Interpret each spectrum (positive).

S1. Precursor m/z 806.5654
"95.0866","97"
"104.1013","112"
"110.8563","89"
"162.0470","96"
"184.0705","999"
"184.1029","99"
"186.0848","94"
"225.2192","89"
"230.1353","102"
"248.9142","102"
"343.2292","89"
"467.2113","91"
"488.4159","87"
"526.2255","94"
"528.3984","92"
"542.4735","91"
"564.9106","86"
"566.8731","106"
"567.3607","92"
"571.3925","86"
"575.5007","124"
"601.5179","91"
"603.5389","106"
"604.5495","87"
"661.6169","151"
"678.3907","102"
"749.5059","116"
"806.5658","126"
phosphatidylcholine; PC 38:6; C46H80NO8P; [M+H]+. Elutes at 7.0 min.
Annotated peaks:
  m/z 225.2192 C15H29O+
  m/z 542.4735 C32H64NO5+
  m/z 575.5007 C37H67O4+
  m/z 601.5179 C39H69O4+
  m/z 749.5059 C43H74O8P+ loss of C3H7N
  m/z 806.5658 precursor

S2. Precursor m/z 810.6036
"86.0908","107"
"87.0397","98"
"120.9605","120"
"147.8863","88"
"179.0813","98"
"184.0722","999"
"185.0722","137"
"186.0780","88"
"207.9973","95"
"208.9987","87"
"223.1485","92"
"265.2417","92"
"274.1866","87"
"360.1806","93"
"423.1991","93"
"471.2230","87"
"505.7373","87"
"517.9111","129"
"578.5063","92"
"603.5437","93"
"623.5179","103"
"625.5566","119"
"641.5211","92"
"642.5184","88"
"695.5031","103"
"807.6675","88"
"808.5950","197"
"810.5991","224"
phosphatidylcholine; PC 38:4; C46H84NO8P; [M+H]+. Only the total of carbons and double bonds is known. Elutes at 11.8 min.
Annotated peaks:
  m/z 179.0813 C7H16O3P+
  m/z 208.9987 C9H6O4P+
  m/z 223.1485 C17H19+
  m/z 360.1806 C20H26NO5+
  m/z 625.5566 C42H73O3+
  m/z 641.5211 C38H74O5P+
  m/z 695.5031 C40H72O7P+

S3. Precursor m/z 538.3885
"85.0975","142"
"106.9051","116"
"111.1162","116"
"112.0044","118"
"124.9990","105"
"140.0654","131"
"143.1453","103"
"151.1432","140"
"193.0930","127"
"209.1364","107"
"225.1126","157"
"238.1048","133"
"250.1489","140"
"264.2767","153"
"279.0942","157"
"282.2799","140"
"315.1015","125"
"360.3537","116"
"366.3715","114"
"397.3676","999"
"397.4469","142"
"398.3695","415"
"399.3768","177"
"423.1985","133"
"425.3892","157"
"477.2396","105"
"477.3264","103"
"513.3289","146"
lysophosphatidylethanolamine; LPE 22:0; C27H56NO7P; [M+H]+. Elutes at 8.7 min.
Annotated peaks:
  m/z 111.1162 C8H15+
  m/z 225.1126 C12H17O4+
  m/z 238.1048 C12H16NO4+
  m/z 282.2799 C18H36NO+
  m/z 366.3715 C24H48NO+
  m/z 397.3676 C25H49O3+

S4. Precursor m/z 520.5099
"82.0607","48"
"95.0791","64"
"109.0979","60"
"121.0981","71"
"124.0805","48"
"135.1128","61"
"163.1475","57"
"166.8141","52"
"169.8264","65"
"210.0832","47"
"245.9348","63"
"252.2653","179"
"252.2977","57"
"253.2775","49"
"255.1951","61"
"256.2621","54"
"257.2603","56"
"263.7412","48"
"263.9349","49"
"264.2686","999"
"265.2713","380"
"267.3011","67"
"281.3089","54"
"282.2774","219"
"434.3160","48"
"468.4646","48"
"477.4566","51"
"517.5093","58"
Cer 18:1;O2/16:0, C34H67NO3, [M+H-H2O]+; ceramide by its class-specific fragments. Elutes at 12.6 min.
Annotated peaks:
  m/z 163.1475 C12H19+
  m/z 256.2621 C16H34NO+
  m/z 264.2686 C18H34N+
  m/z 282.2774 C18H36NO+

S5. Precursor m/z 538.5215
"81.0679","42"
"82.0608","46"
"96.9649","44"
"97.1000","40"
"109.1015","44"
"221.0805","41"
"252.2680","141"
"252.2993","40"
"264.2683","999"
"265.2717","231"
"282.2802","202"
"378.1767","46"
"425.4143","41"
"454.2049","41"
[M+H]+ of Cer 18:1;O2/16:0, C34H67NO3 (rule-based lipid annotation). Elutes at 12.6 min.
Annotated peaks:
  m/z 97.1000 C7H13+
  m/z 109.1015 C8H13+
  m/z 252.2680 C17H34N+
  m/z 264.2683 C18H34N+
  m/z 282.2802 C18H36NO+
  m/z 425.4143 C31H53+

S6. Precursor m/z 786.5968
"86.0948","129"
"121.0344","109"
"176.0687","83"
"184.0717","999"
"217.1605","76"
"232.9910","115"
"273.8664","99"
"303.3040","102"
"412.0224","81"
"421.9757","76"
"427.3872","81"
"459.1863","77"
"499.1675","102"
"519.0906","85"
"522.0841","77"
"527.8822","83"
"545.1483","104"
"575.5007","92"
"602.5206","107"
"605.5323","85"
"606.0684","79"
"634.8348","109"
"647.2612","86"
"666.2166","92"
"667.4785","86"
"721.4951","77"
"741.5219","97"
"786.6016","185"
Fragments are those of a phosphatidylcholine. Mass fits PC 36:2, C44H84NO8P, as [M+H]+. Elutes at 6.9 min.
Annotated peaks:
  m/z 86.0948 C5H12N+
  m/z 176.0687 C10H10NO2+
  m/z 303.3040 C22H39+
  m/z 575.5007 C37H67O4+
  m/z 602.5206 C35H73NO4P+
  m/z 786.6016 precursor

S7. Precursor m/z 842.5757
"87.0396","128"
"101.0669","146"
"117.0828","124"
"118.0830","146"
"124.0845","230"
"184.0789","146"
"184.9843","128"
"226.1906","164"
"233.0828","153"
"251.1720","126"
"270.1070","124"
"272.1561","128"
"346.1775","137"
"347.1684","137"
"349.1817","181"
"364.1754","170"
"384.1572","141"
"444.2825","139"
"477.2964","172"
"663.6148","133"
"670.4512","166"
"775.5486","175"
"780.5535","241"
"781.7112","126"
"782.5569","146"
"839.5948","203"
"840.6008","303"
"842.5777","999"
Not annotated. Elutes at 11.3 min.

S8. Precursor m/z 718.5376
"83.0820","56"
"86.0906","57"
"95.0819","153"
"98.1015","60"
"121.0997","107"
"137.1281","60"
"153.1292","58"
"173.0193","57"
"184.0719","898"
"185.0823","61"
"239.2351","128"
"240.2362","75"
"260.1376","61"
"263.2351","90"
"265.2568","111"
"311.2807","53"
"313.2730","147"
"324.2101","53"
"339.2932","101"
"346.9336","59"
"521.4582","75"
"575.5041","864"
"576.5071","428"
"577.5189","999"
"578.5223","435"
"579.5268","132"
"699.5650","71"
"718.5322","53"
Composition C39H77NO8P+; not identified further. Class: Glycerophospholipids. Estimated probability 0.99. Elutes at 13.3 min.
Annotated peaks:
  m/z 121.0997 C9H13+
  m/z 173.0193 C3H10O6P+
  m/z 239.2351 C16H31O+
  m/z 263.2351 C18H31O+
  m/z 313.2730 C19H37O3+
  m/z 575.5041 C37H67O4+
  m/z 577.5189 C37H69O4+
  m/z 718.5322 precursor

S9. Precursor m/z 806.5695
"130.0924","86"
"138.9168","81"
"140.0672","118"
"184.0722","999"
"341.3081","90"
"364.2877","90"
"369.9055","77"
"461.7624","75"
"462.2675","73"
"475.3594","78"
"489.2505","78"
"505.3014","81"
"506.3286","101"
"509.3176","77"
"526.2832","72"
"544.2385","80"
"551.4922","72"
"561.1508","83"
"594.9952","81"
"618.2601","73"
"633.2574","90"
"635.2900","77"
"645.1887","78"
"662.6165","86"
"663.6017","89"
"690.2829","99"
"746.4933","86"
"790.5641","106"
Lipid: PC 38:6 (C46H80NO8P, [M+H]+). Elutes at 7.3 min.
Annotated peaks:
  m/z 509.3176 C25H50O8P+

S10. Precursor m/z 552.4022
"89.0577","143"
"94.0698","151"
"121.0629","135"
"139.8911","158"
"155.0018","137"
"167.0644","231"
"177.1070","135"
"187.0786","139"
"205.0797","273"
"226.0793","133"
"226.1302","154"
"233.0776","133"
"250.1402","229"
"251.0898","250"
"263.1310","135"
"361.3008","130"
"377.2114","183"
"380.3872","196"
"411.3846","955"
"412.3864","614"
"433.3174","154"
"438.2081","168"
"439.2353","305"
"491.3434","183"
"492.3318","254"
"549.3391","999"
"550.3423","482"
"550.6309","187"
[M+H]+ of LPE 23:0, C28H58NO7P (rule-based lipid annotation). Elutes at 9.3 min.
Annotated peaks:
  m/z 233.0776 C6H18O7P+
  m/z 380.3872 C25H50NO+
  m/z 411.3846 C26H51O3+

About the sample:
Species named by the depositors: Homo sapiens
Mass spectrometer: maXis
Preparation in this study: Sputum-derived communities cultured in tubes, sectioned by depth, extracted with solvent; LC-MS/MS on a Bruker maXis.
Treatment: untreated
Material: sputum culture section
Title: 3D WinCF Tubes
Keywords: cystic fibrosis
MassIVE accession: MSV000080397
